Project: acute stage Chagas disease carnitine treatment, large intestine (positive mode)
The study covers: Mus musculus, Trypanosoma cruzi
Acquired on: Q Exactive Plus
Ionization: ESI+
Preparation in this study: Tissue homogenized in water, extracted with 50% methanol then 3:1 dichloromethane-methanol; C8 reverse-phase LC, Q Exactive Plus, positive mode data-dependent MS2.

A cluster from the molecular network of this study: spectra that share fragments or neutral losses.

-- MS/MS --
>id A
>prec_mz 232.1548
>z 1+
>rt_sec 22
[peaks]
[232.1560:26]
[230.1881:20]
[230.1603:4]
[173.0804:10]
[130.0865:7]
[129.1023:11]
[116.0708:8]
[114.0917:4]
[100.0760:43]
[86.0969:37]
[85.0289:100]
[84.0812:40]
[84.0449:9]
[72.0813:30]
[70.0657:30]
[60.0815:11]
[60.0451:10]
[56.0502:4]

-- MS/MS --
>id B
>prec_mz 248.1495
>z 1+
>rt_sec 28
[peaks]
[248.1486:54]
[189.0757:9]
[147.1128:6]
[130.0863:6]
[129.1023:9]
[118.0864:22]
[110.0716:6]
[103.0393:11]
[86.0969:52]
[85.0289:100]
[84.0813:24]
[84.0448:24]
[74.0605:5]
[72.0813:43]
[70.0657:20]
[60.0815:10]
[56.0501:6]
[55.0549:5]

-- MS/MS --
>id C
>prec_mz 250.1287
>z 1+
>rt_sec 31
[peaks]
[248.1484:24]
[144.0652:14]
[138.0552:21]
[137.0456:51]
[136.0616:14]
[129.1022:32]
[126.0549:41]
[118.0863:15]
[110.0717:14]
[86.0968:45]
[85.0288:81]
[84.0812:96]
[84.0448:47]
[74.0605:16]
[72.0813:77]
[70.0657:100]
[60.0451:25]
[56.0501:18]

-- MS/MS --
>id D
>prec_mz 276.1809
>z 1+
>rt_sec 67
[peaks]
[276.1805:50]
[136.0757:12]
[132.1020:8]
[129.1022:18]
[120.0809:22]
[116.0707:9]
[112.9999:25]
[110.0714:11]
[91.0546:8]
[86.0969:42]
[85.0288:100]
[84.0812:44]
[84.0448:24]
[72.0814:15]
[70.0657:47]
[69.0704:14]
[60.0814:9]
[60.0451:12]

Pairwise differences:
B vs A: delta m/z 15.9947, +O
D vs B: delta m/z 28.0314, +C2H4
C vs B: delta m/z 1.9792, +O -CH2

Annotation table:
B: acylcarnitine; CAR 4:0;O; C11H21NO5; [M+H]+. Only the carbons, unsaturation and extra oxygens of the chain are known.
A: acylcarnitine; CAR 4:0; C11H21NO4; [M+H]+. Branching and the place of the chain on the backbone are not determined.
D: Lipid: CAR 6:0;O (C13H25NO5, [M+H]+).
C: acylcarnitine; CAR 3:0;O2; C10H19NO6; [M+H]+. The places of the oxygens and of any double bond are not determined.
